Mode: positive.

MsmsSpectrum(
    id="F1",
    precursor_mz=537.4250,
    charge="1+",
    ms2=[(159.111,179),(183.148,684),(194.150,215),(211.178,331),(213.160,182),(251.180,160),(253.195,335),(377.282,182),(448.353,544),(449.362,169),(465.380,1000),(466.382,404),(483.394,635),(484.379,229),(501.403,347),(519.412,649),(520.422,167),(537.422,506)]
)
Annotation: Assigned ions: 519.412 C31H55N2O4+, 501.403 C31H53N2O3+, 483.394 C31H51N2O2+, 183.148 C10H19N2O+. Ion C31H57N2O5+, likely [M+H]+ of C31H56N2O5; structure open. Likely class: Steroids and steroid derivatives. tR 233 s.

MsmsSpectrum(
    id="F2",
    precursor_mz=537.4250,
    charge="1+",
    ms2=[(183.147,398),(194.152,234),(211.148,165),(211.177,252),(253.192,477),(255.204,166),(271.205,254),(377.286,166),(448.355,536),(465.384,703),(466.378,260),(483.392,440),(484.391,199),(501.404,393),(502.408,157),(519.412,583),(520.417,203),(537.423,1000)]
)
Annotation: Main product ions: 519.412 C31H55N2O4+, 483.392 C31H51N2O2+, 465.384 C31H49N2O+, 448.355 C31H46NO+. Ion C31H57N2O5+, likely [M+H]+ of C31H56N2O5; structure open. Likely class: Steroids and steroid derivatives. tR 256 s.

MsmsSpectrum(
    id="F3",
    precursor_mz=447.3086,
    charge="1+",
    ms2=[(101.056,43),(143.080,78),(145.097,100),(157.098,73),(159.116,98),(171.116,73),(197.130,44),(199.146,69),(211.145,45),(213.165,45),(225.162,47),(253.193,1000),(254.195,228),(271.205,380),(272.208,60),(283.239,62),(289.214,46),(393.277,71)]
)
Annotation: Fragment formulas: 271.205 C19H27O+, 171.116 C13H15+, 159.116 C12H15+. Ion formula C27H43O5+; adduct and structure open. Likely class: Steroids and steroid derivatives. tR 261 s.

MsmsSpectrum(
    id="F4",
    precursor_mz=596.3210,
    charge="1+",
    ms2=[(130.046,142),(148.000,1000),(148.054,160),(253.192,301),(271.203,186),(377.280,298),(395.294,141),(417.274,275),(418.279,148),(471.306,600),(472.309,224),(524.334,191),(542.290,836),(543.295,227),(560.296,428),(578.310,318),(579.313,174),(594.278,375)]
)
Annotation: Fragments: 578.310 C29H49NNaO7S+, 148.000 C5H3NNaO3+. Ion C29H51NNaO8S+, likely [M+Na]+ of C29H51NO8S; structure open. Likely class: Steroids and steroid derivatives. tR 269 s.

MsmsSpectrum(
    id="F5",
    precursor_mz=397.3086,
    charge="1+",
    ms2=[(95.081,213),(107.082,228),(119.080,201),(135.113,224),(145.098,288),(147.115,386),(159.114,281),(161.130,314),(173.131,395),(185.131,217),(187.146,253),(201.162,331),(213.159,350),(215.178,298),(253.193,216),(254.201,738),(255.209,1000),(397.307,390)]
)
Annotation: Main product ions: 255.209 C19H27+, 215.178 C16H23+, 201.162 C15H21+, 187.146 C14H19+, 173.131 C13H17+, 147.115 C11H15+. Ion formula C27H41O2+; adduct and structure open. Likely class: Steroids and steroid derivatives. tR 329 s.

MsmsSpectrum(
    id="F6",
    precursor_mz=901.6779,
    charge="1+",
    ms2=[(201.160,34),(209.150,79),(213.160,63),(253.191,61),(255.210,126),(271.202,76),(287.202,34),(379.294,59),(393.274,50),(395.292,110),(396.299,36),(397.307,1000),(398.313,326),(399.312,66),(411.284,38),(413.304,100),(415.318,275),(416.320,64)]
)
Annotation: Assigned ions: 415.318 C27H43O3+, 397.307 C27H41O2+, 255.210 C19H27+. Ion formula C54H93O10+; adduct and structure open. Likely class: Steroids and steroid derivatives. tR 329 s.
Structure candidates for C27H46O5 [2M+H]+, most likely first: trihydroxycholestanoic acid, CC(CCCC(C)C1CCC2C3C(O)CC4CC(O)CCC4(C)C3CC(O)C12C)C(=O)O: 0.30; CCC1C(O)C2C(CC(O)C3(C)C(C(C)CC(C)C(=O)O)CCC23)C2(C)CCC(O)CC12: 0.06; CC(CCCC(C)C1CC(O)C2C3C(O)CC4CC(O)CCC4(C)C3CCC12C)C(=O)O: 0.04; other: 0.60

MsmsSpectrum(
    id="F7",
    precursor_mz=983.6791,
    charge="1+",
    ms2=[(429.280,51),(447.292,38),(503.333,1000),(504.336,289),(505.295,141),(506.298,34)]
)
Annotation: Ion formula C56H96NaO12+; adduct and structure open. Likely class: Steroids and steroid derivatives. tR 343 s.

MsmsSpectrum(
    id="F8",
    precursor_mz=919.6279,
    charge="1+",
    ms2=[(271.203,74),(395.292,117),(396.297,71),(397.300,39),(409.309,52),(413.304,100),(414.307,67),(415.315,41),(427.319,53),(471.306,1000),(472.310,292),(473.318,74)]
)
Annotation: Ion formula C54H88NaO10+; adduct and structure open. Likely class: Steroids and steroid derivatives. tR 344 s.

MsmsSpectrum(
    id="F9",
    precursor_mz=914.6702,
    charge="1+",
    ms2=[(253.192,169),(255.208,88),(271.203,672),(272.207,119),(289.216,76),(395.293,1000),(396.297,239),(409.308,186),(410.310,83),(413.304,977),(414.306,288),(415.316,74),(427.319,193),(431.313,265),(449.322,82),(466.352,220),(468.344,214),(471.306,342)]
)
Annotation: Ion C54H92NO10+, likely [2M+NH4]+ of C27H44O5; structure open. Likely class: Steroids and steroid derivatives. This ion alone may not settle the call. tR 346 s.

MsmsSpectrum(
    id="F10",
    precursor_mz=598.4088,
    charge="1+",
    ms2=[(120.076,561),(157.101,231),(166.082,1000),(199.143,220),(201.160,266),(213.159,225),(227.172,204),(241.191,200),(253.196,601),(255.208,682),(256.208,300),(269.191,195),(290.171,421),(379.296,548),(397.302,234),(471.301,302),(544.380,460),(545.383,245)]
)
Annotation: Fragments: 544.380 C36H50NO3+, 379.296 C27H39O+. Ion formula C36H56NO6+; adduct and structure open. tR 347 s.

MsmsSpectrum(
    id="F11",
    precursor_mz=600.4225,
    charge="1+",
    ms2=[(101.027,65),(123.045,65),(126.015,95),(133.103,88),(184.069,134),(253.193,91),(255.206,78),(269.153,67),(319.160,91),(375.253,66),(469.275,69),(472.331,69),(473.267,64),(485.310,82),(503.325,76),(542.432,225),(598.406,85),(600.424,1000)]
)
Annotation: Fragment formulas: 375.253 C23H35O4+, 269.153 C18H21O2+. Precursor ion composition C36H58NO6+; no structure assigned. tR 364 s.

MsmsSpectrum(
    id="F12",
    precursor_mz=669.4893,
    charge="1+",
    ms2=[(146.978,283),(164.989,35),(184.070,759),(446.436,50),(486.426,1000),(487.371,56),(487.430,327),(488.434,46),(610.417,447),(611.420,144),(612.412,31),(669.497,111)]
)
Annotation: Ion C35H71N2NaO6P+, likely [M+Na]+ of C35H71N2O6P; structure open. Likely class: Sphingolipids. tR 443 s.

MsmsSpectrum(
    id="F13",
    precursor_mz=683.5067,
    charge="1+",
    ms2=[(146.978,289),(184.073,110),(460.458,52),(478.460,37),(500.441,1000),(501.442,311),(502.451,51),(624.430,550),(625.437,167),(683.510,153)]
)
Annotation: Ion C36H73N2NaO6P+, likely [M+Na]+ of C36H73N2O6P; structure open. tR 458 s.

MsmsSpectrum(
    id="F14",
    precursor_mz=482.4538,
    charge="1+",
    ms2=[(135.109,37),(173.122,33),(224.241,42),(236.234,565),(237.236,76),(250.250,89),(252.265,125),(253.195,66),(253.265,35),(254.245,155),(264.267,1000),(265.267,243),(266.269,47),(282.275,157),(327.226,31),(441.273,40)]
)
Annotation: Main product ions: 264.267 C18H34N+, 250.250 C17H32N+. ceramide; Cer 18:1;O2/12:0; C30H59NO3; [M+H]+. Double-bond positions are not determined. tR 510 s.

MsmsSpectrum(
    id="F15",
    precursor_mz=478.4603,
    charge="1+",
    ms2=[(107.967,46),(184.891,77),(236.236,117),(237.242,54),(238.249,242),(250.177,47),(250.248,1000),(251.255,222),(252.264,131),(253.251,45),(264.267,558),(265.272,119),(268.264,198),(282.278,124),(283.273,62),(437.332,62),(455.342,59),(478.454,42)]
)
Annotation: Assigned ions: 282.278 C18H36NO+, 268.264 C17H34NO+, 264.267 C18H34N+, 253.251 C17H33O+, 236.236 C16H30N+. ceramide; Cer 18:1;O2/13:0; C31H61NO3; [M+H-H2O]+. tR 522 s.

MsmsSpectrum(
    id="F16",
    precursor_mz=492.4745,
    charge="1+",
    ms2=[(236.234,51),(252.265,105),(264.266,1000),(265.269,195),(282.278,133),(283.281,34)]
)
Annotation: Fragment formulas: 282.278 C18H36NO+, 264.266 C18H34N+. [M+H-H2O]+ of Cer 18:1;O2/14:0, C32H63NO3 (rule-based lipid annotation). tR 534 s.

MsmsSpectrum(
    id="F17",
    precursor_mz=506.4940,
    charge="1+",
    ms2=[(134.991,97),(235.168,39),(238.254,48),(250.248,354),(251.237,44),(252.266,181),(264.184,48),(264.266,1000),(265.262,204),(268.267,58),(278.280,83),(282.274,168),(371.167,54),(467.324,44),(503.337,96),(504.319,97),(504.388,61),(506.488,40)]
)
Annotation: Peaks explained: 264.266 C18H34N+, 252.266 C17H34N+, 251.237 C17H31O+, 238.254 C16H32N+. Fragments are those of a ceramide. Mass fits Cer 18:1;O2/15:0, C33H65NO3, as [M+H-H2O]+. tR 546 s.

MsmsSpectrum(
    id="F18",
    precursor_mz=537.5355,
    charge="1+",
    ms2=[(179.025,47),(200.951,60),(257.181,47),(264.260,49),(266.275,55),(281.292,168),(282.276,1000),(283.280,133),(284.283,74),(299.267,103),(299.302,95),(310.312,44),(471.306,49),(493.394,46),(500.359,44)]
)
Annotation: Fragments: 282.276 C18H36NO+, 281.292 C18H37N2+. Ion C34H69N2O2+, likely [M+H]+ of C34H68N2O2; structure open. tR 591 s.
Structure candidates for C34H68N2O2 [M+H]+, most likely first: N-[2-(hexadecanoylamino)ethyl]hexadecanamide, CCCCCCCCCCCCCCCC(=O)NCCNC(=O)CCCCCCCCCCCCCCC: 0.50; other: 0.50

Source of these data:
Source given for the study: animalia
Instrument: maXis
Preparation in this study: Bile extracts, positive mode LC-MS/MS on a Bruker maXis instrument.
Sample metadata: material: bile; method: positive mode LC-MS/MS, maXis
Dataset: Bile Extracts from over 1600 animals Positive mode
Keywords: Bile Acids, Animals, Bile Salts
Repository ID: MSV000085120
